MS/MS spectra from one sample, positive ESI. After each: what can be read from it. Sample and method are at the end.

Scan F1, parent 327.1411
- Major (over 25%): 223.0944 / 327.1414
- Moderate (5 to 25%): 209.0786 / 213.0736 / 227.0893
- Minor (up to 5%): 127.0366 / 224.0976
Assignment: C14H24NaO7+; most likely C14H24O7 as [M+Na]+. No structure assigned. Retention time: 3.0 min.
Candidates for C14H24O7 [M+Na]+, with the chance of each: CCOC(=O)CC(C)OC(=O)CC(C)OC(=O)CC(C)O: 0.23; 6-[4-(4-hydroxybutanoyloxy)butanoyloxy]hexanoic acid, O=C(O)CCCCCOC(=O)CCCOC(=O)CCCO: 0.03; something else: 0.74
Annotated peaks: 127.0366 = C4H8NaO3+; 209.0786 = C9H14NaO4+ loss of C5H10O3; 213.0736 = C8H14NaO5+ loss of C6H10O2; 223.0944 = C10H16NaO4+ loss of C4H8O3; 227.0893 = C9H16NaO5+ loss of C5H8O2; 327.1414 = C14H24NaO7+ precursor

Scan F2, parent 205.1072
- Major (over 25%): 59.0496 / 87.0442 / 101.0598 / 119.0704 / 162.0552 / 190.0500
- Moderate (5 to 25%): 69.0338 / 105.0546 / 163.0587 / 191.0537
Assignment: C9H17O5+; most likely C9H16O5 as [M+H]+. No structure assigned. Retention time: 3.0 min.
Candidates for C9H16O5 [M+H]+, with the chance of each: [(2R)-4-methoxy-4-oxobutan-2-yl] (3R)-3-hydroxybutanoate, COC(=O)CC(C)OC(=O)CC(C)O (in silico): 0.11; something else: 0.89
Annotated peaks: 59.0496 = C3H7O+ loss of C6H10O4; 69.0338 = C4H5O+ loss of C5H12O4; 87.0442 = C4H7O2+ loss of C5H10O3; 101.0598 = C5H9O2+ loss of C4H8O3; 105.0546 = C4H9O3+ loss of C5H8O2; 119.0704 = C5H11O3+ loss of C4H6O2

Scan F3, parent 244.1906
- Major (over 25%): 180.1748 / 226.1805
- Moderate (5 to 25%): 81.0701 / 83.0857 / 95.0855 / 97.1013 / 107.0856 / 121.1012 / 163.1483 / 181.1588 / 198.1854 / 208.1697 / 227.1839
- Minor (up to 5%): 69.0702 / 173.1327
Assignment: C13H26NO3+; most likely C13H25NO3 as [M+H]+. No structure assigned. Likely class: Fatty Acyls. Retention time: 3.0 min.
Candidates for C13H25NO3 [M+H]+, with the chance of each: 13-amino-13-oxotridecanoic acid, NC(=O)CCCCCCCCCCCC(=O)O (in silico): 0.21; something else: 0.79
Annotated peaks: 69.0702 = C5H9+ loss of C8H17NO3; 81.0701 = C6H9+ loss of C7H17NO3; 83.0857 = C6H11+ loss of C7H15NO3; 95.0855 = C7H11+ loss of C6H15NO3; 97.1013 = C7H13+ loss of C6H13NO3; 107.0856 = C8H11+ loss of C5H15NO3; 121.1012 = C9H13+ loss of C4H13NO3; 163.1483 = C12H19+ loss of CH7NO3; 173.1327 = C13H17+ loss of H9NO3; 180.1748 = C12H22N+ loss of CH2O2 + H2O; 181.1588 = C12H21O+ loss of CH5NO2; 198.1854 = C12H24NO+ loss of CH2O2; 208.1697 = C13H22NO+ loss of 2 H2O; 226.1805 = C13H24NO2+ loss of H2O

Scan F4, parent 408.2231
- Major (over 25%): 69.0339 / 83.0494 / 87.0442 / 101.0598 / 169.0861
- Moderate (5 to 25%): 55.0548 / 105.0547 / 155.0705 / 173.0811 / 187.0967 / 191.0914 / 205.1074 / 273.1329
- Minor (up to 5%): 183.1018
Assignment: C18H34NO9+; most likely C18H30O9 as [M+NH4]+. No structure assigned. Likely class: Carboxylic acids and derivatives. Retention time: 3.1 min.
Annotated peaks: 55.0548 = C4H7+; 69.0339 = C4H5O+; 83.0494 = C5H7O+; 87.0442 = C4H7O2+; 101.0598 = C5H9O2+; 105.0547 = C4H9O3+; 155.0705 = C8H11O3+; 169.0861 = C9H13O3+; 173.0811 = C8H13O4+; 183.1018 = C10H15O3+; 187.0967 = C9H15O4+; 191.0914 = C8H15O5+; 205.1074 = C9H17O5+; 273.1329 = C13H21O6+ loss of C5H13NO3

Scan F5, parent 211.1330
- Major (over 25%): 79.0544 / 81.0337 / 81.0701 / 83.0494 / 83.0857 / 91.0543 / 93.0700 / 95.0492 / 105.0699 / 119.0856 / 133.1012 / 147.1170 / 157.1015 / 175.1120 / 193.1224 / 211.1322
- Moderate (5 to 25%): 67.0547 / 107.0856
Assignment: Ion formula C12H19O3+; adduct and structure open. Retention time: 3.1 min.
Annotated peaks: 67.0547 = C5H7+ loss of C7H12O3; 79.0544 = C6H7+ loss of C6H12O3; 81.0337 = C5H5O+ loss of C7H14O2; 81.0701 = C6H9+ loss of C6H10O3; 83.0494 = C5H7O+ loss of C7H12O2; 83.0857 = C6H11+ loss of C6H8O3; 91.0543 = C7H7+ loss of C5H12O3; 93.0700 = C7H9+ loss of C5H10O3; 95.0492 = C6H7O+ loss of C6H12O2; 105.0699 = C8H9+ loss of C4H10O3; 107.0856 = C8H11+ loss of C4H8O3; 119.0856 = C9H11+ loss of C3H8O3; 133.1012 = C10H13+ loss of C2H6O3; 147.1170 = C11H15+ loss of CH2O2 + H2O; 157.1015 = C12H13+ loss of 3 H2O; 175.1120 = C12H15O+ loss of 2 H2O; 193.1224 = C12H17O2+ loss of H2O; 211.1322 = C12H19O3+ precursor

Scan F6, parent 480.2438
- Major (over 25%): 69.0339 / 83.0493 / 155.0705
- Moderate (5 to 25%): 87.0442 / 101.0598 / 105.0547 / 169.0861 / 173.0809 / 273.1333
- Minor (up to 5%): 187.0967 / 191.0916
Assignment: C21H38NO11+; most likely C21H34O11 as [M+NH4]+. No structure assigned. Likely class: Carboxylic acids and derivatives. Retention time: 3.2 min.
Annotated peaks: 69.0339 = C4H5O+; 83.0493 = C5H7O+; 87.0442 = C4H7O2+; 101.0598 = C5H9O2+; 105.0547 = C4H9O3+; 155.0705 = C8H11O3+; 169.0861 = C9H13O3+; 173.0809 = C8H13O4+; 187.0967 = C9H15O4+; 191.0916 = C8H15O5+; 273.1333 = C13H21O6+

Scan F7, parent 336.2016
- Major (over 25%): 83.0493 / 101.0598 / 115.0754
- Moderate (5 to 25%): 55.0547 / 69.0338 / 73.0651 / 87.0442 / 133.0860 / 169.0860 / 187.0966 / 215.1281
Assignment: C15H30NO7+; most likely C15H26O7 as [M+NH4]+. No structure assigned. Retention time: 3.2 min.
Annotated peaks: 55.0547 = C4H7+; 69.0338 = C4H5O+; 73.0651 = C4H9O+; 83.0493 = C5H7O+; 87.0442 = C4H7O2+; 101.0598 = C5H9O2+; 115.0754 = C6H11O2+; 133.0860 = C6H13O3+; 169.0860 = C9H13O3+ loss of C6H17NO4; 187.0966 = C9H15O4+ loss of C6H15NO3; 215.1281 = C11H19O4+ loss of C4H11NO3

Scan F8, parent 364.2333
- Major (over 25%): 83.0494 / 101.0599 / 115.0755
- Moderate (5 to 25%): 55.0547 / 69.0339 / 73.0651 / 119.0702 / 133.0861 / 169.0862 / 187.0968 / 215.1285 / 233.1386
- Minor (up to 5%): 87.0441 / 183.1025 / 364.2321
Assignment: C17H34NO7+; most likely C17H30O7 as [M+NH4]+. No structure assigned. Retention time: 3.2 min.
Annotated peaks: 55.0547 = C4H7+; 69.0339 = C4H5O+; 73.0651 = C4H9O+; 83.0494 = C5H7O+; 87.0441 = C4H7O2+; 101.0599 = C5H9O2+; 115.0755 = C6H11O2+; 119.0702 = C5H11O3+; 133.0861 = C6H13O3+; 169.0862 = C9H13O3+ loss of C8H21NO4; 183.1025 = C10H15O3+ loss of C7H19NO4; 187.0968 = C9H15O4+ loss of C8H19NO3; 215.1285 = C11H19O4+ loss of C6H15NO3; 233.1386 = C11H21O5+ loss of C6H13NO2; 364.2321 = C17H34NO7+ precursor

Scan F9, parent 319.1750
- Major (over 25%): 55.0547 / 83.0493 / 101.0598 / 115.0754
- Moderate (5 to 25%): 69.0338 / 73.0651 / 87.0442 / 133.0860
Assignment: C15H27O7+; most likely C15H26O7 as [M+H]+. No structure assigned. Retention time: 3.2 min.
Annotated peaks: 55.0547 = C4H7+; 69.0338 = C4H5O+; 73.0651 = C4H9O+; 83.0493 = C5H7O+; 87.0442 = C4H7O2+; 101.0598 = C5H9O2+; 115.0754 = C6H11O2+; 133.0860 = C6H13O3+ loss of C9H14O4

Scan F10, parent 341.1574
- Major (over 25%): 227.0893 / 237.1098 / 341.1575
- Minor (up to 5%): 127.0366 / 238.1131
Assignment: Ion formula C15H26NaO7+; adduct and structure open. Retention time: 3.2 min.
Annotated peaks: 127.0366 = C4H8NaO3+; 227.0893 = C9H16NaO5+ loss of C6H10O2; 237.1098 = C11H18NaO4+ loss of C4H8O3; 341.1575 = C15H26NaO7+ precursor

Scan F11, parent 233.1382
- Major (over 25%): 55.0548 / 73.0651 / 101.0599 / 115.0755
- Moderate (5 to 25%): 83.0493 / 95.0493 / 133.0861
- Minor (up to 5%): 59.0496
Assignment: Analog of Ethylene glycol diglycidyl ether (C(COCC1CO1)OCC1CO1); mass difference +58.0419, +C3H6O. (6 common, 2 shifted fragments) Ion C11H21O5+, neutral C11H20O5. The formula is firmer than the structure. Retention time: 3.2 min.
Annotated peaks: 55.0548 = C4H7+ loss of C7H14O5; 59.0496 = C3H7O+ loss of C8H14O4; 73.0651 = C4H9O+ loss of C7H12O4; 83.0493 = C5H7O+ loss of C6H14O4; 101.0599 = C5H9O2+ loss of C6H12O3; 115.0755 = C6H11O2+ loss of C5H10O3; 133.0861 = C6H13O3+ loss of C5H8O2

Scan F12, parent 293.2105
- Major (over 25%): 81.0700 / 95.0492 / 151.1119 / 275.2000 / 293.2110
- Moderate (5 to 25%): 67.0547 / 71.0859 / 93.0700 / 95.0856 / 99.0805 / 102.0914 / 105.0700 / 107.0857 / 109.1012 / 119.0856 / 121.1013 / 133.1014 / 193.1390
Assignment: Ion formula C18H29O3+; adduct and structure open. Retention time: 3.3 min.
Annotated peaks: 67.0547 = C5H7+; 71.0859 = C5H11+; 81.0700 = C6H9+; 93.0700 = C7H9+; 95.0492 = C6H7O+ loss of C12H22O2; 95.0856 = C7H11+ loss of C11H18O3; 99.0805 = C6H11O+ loss of C12H18O2; 105.0700 = C8H9+ loss of C10H20O3; 107.0857 = C8H11+ loss of C10H18O3; 109.1012 = C8H13+ loss of C10H16O3; 119.0856 = C9H11+ loss of C9H18O3; 121.1013 = C9H13+ loss of C9H16O3; 133.1014 = C10H13+ loss of C8H16O3; 151.1119 = C10H15O+ loss of C8H14O2; 275.2000 = C18H27O2+ loss of H2O; 293.2110 = C18H29O3+ precursor

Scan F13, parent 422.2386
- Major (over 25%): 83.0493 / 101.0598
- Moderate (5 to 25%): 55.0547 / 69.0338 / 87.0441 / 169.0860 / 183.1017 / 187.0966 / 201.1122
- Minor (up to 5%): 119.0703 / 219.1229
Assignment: C19H36NO9+; most likely C19H32O9 as [M+NH4]+. No structure assigned. Retention time: 3.3 min.
Annotated peaks: 55.0547 = C4H7+; 69.0338 = C4H5O+; 83.0493 = C5H7O+; 87.0441 = C4H7O2+; 101.0598 = C5H9O2+; 119.0703 = C5H11O3+; 169.0860 = C9H13O3+; 183.1017 = C10H15O3+; 187.0966 = C9H15O4+; 201.1122 = C10H17O4+; 219.1229 = C10H19O5+

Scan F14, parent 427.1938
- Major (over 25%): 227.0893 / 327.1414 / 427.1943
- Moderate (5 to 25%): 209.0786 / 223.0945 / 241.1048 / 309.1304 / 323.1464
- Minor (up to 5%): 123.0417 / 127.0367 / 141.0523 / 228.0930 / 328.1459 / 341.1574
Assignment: C19H32NaO9+; most likely C19H32O9 as [M+Na]+. No structure assigned. Retention time: 3.3 min.
Annotated peaks: 123.0417 = C5H8NaO2+; 127.0367 = C4H8NaO3+; 141.0523 = C5H10NaO3+; 209.0786 = C9H14NaO4+; 223.0945 = C10H16NaO4+; 227.0893 = C9H16NaO5+; 241.1048 = C10H18NaO5+ loss of C9H14O4; 309.1304 = C14H22NaO6+ loss of C5H10O3; 323.1464 = C15H24NaO6+ loss of C4H8O3; 327.1414 = C14H24NaO7+ loss of C5H8O2; 341.1574 = C15H26NaO7+ loss of C4H6O2; 427.1943 = C19H32NaO9+ precursor

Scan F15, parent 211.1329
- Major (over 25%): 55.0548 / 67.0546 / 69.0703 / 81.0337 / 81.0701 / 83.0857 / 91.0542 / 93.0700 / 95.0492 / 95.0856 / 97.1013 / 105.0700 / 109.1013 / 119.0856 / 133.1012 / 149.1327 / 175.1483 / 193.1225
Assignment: Ion formula C12H19O3+; adduct and structure open. Retention time: 3.3 min.
Annotated peaks: 55.0548 = C4H7+ loss of C8H12O3; 67.0546 = C5H7+ loss of C7H12O3; 69.0703 = C5H9+ loss of C7H10O3; 81.0337 = C5H5O+ loss of C7H14O2; 81.0701 = C6H9+ loss of C6H10O3; 83.0857 = C6H11+ loss of C6H8O3; 91.0542 = C7H7+ loss of C5H12O3; 93.0700 = C7H9+ loss of C5H10O3; 95.0492 = C6H7O+ loss of C6H12O2; 95.0856 = C7H11+ loss of C5H8O3; 97.1013 = C7H13+ loss of C5H6O3; 105.0700 = C8H9+ loss of C4H10O3; 109.1013 = C8H13+ loss of C4H6O3; 119.0856 = C9H11+ loss of C3H8O3; 133.1012 = C10H13+ loss of C2H6O3; 149.1327 = C11H17+ loss of CH2O3; 193.1225 = C12H17O2+ loss of H2O

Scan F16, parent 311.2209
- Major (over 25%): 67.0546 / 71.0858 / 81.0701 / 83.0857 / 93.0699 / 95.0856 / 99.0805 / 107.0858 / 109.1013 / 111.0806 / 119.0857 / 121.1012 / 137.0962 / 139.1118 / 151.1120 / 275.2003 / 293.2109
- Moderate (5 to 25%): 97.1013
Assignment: Ion formula C18H31O4+; adduct and structure open. Retention time: 3.3 min.
Annotated peaks: 67.0546 = C5H7+; 71.0858 = C5H11+; 81.0701 = C6H9+; 83.0857 = C6H11+; 93.0699 = C7H9+; 95.0856 = C7H11+; 97.1013 = C7H13+; 99.0805 = C6H11O+; 107.0858 = C8H11+; 109.1013 = C8H13+; 111.0806 = C7H11O+; 119.0857 = C9H11+ loss of C9H20O4; 121.1012 = C9H13+ loss of C9H18O4; 137.0962 = C9H13O+ loss of C9H18O3; 139.1118 = C9H15O+ loss of C9H16O3; 151.1120 = C10H15O+ loss of C8H16O3; 275.2003 = C18H27O2+ loss of 2 H2O; 293.2109 = C18H29O3+ loss of H2O

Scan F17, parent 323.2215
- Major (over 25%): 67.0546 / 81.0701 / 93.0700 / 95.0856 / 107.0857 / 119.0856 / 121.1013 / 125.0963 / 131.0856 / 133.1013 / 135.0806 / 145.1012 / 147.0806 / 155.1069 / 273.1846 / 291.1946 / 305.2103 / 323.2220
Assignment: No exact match. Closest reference: FA 18:3;O2 ([M+H-H2O]+ 293.2111), shifted by +30.0106 (+CH2O). 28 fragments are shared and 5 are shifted. That gives C19H31O4+. Treat the relationship as a lead only. Retention time: 3.3 min.
Annotated peaks: 67.0546 = C5H7+; 81.0701 = C6H9+; 93.0700 = C7H9+; 95.0856 = C7H11+; 107.0857 = C8H11+; 119.0856 = C9H11+; 121.1013 = C9H13+; 125.0963 = C8H13O+ loss of C11H18O3; 131.0856 = C10H11+ loss of C9H20O4; 133.1013 = C10H13+ loss of C9H18O4; 135.0806 = C9H11O+ loss of C10H20O3; 145.1012 = C11H13+ loss of C8H18O4; 147.0806 = C10H11O+ loss of C9H20O3; 155.1069 = C9H15O2+ loss of C10H16O2; 305.2103 = C19H29O3+ loss of H2O; 323.2220 = C19H31O4+ precursor

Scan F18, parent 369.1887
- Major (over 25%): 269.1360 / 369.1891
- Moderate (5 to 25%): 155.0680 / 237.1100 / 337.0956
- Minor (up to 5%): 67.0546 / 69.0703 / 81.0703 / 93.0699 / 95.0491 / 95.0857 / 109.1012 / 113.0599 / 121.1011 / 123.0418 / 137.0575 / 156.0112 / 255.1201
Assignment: C17H30NaO7+; most likely C17H30O7 as [M+Na]+. No structure assigned. Retention time: 3.4 min.
Annotated peaks: 67.0546 = C5H7+; 69.0703 = C5H9+; 81.0703 = C6H9+; 93.0699 = C7H9+; 95.0491 = C6H7O+; 95.0857 = C7H11+; 109.1012 = C8H13+; 113.0599 = C6H9O2+; 121.1011 = C9H13+; 123.0418 = C5H8NaO2+; 137.0575 = C6H10NaO2+; 155.0680 = C6H12NaO3+; 237.1100 = C11H18NaO4+ loss of C6H12O3; 255.1201 = C11H20NaO5+ loss of C6H10O2; 269.1360 = C12H22NaO5+ loss of C5H8O2; 369.1891 = C17H30NaO7+ precursor

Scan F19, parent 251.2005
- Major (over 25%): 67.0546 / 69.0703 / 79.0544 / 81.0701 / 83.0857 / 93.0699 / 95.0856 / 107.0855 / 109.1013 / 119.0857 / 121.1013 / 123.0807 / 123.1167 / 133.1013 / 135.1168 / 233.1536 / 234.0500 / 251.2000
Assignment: Ion formula C16H27O2+; adduct and structure open. Retention time: 3.4 min.
Annotated peaks: 67.0546 = C5H7+ loss of C11H20O2; 69.0703 = C5H9+ loss of C11H18O2; 79.0544 = C6H7+ loss of C10H20O2; 81.0701 = C6H9+ loss of C10H18O2; 83.0857 = C6H11+ loss of C10H16O2; 93.0699 = C7H9+ loss of C9H18O2; 95.0856 = C7H11+ loss of C9H16O2; 107.0855 = C8H11+ loss of C8H16O2; 109.1013 = C8H13+ loss of C8H14O2; 119.0857 = C9H11+ loss of C7H16O2; 121.1013 = C9H13+ loss of C7H14O2; 123.0807 = C8H11O+ loss of C8H16O; 123.1167 = C9H15+ loss of C7H12O2; 133.1013 = C10H13+ loss of C6H14O2; 135.1168 = C10H15+ loss of C6H12O2; 251.2000 = C16H27O2+ precursor

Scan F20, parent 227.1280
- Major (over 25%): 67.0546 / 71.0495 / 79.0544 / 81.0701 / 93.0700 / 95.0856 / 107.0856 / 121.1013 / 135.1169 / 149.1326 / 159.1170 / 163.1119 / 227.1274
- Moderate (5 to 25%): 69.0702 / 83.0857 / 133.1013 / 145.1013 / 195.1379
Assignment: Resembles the [M+H]+ spectrum of Dodecanedioic acid (O=C(O)CCCCCCCCCCC(=O)O, m/z 231.1591); the precursor differs by -H4. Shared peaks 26, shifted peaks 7. So [M+H]+ of C12H18O4. Likely change: four fewer hydrogens (two more double bonds or rings). The link is tentative. Retention time: 3.4 min.
Annotated peaks: 67.0546 = C5H7+ loss of C7H12O4; 69.0702 = C5H9+ loss of C7H10O4; 71.0495 = C4H7O+ loss of C8H12O3; 79.0544 = C6H7+ loss of C6H12O4; 81.0701 = C6H9+ loss of C6H10O4; 83.0857 = C6H11+ loss of C6H8O4; 93.0700 = C7H9+ loss of C5H10O4; 95.0856 = C7H11+ loss of C5H8O4; 107.0856 = C8H11+ loss of C4H8O4; 121.1013 = C9H13+ loss of C3H6O4; 133.1013 = C10H13+ loss of C2H6O4; 135.1169 = C10H15+ loss of C2H4O4; 145.1013 = C11H13+ loss of CH6O4; 149.1326 = C11H17+ loss of CH2O4; 163.1119 = C11H15O+ loss of CH2O2 + H2O; 227.1274 = C12H19O4+ precursor

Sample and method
Source given for the study: environmental samples
MS platform: Q Exactive
Preparation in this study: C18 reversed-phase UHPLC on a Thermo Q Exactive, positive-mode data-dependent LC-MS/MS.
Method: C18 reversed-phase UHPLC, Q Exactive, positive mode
Project: EMP 500 Metabolomics
Tags: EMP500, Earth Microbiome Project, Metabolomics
